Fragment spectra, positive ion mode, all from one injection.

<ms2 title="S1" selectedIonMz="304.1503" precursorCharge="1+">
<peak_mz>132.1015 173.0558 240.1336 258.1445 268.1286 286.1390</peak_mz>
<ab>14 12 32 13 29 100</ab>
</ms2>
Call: C12H22N3O6+; most likely C12H21N3O6 as [M+H]+. No structure assigned. tR 3.5 min.

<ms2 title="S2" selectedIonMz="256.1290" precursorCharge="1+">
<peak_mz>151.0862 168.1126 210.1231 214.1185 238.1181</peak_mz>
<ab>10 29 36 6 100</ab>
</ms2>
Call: C11H18N3O4+; most likely C11H17N3O4 as [M+H]+. No structure assigned. Likely class: Carboxylic acids and derivatives. tR 3.6 min.
Possible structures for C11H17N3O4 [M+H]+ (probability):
CC(=O)NC(CCCCNC(=O)CC#N)C(=O)O (in silico): 0.14
none of these: 0.86

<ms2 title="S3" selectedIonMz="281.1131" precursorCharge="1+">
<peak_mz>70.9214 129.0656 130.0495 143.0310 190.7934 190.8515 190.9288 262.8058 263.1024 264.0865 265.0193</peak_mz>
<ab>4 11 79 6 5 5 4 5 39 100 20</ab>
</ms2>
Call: C13H17N2O5+; most likely C13H16N2O5 as [M+H]+. No structure assigned. Likely class: Carboxylic acids and derivatives. tR 3.6 min.

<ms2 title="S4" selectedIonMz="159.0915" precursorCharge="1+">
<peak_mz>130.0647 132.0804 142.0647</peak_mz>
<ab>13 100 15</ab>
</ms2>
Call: C10H11N2+; most likely C10H10N2 as [M+H]+. No structure assigned. tR 3.7 min.
Possible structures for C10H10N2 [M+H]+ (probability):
1,2,3,4-tetrahydropyrrolo[2,3-b]indole, c1ccc2c3c([nH]c2c1)NCC3: 0.38
1,5-Naphthalenediamine, Nc1cccc2c(N)cccc12: 0.09
2-(1H-indol-3-yl)ethanimine, N=CCc1c[nH]c2ccccc12: 0.04
none of these: 0.49

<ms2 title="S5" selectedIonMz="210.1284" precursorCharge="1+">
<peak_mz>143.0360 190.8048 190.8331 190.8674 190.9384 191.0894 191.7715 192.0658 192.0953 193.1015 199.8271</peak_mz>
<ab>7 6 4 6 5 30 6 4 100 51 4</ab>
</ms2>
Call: No annotation. tR 3.8 min.

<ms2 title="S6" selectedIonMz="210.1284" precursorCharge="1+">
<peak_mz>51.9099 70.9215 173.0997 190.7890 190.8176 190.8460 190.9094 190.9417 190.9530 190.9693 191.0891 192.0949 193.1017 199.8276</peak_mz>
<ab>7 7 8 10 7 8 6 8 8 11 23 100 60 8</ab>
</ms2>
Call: No confident match or formula. tR 3.9 min.

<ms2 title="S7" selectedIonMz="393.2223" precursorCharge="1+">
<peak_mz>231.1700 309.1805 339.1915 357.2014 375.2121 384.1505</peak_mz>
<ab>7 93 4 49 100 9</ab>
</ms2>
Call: C17H33N2O8+; most likely C17H32N2O8 as [M+H]+. No structure assigned. tR 4.1 min.

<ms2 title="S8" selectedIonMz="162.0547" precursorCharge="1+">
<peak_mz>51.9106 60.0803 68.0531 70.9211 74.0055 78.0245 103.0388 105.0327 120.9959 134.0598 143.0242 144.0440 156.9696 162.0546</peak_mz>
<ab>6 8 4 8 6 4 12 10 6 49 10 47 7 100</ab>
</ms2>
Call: C9H8NO2+; most likely C9H7NO2 as [M+H]+. No structure assigned. tR 4.6 min.
Possible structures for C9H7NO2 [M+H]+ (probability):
Quinoline-4,8-diol, Oc1ccnc2c(O)cccc12: 0.15
5H-1,5-benzoxazepin-4-one, O=C1C=COc2ccccc2N1: 0.06
none of these: 0.79

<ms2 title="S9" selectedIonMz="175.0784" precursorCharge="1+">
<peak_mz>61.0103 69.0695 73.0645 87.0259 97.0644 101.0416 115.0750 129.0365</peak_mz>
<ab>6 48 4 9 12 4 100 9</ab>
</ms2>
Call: Ion formula C8H15O2S+; adduct and structure open. tR 4.6 min.

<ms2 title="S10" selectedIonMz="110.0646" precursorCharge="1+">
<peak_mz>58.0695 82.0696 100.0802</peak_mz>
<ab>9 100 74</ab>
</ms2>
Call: No confident match or formula. tR 4.7 min.

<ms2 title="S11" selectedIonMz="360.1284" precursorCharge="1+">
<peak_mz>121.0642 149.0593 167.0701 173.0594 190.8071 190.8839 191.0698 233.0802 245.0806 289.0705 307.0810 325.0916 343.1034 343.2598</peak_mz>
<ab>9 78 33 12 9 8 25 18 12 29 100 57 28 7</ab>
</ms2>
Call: C15H22NO9+; most likely C15H18O9 as [M+NH4]+. No structure assigned. Likely class: Organooxygen compounds. tR 4.7 min.

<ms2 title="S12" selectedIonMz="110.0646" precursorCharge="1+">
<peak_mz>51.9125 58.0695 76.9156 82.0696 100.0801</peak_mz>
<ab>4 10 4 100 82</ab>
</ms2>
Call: No annotation. tR 4.8 min.

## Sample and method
Sample origin: Homo sapiens
MS platform: LTQ Orbitrap
Run details: time: 48 h; treatment: bilberry (Vaccinium myrtillus) supplement; material: urine; method: positive ionization, DDA, LTQ Orbitrap
Data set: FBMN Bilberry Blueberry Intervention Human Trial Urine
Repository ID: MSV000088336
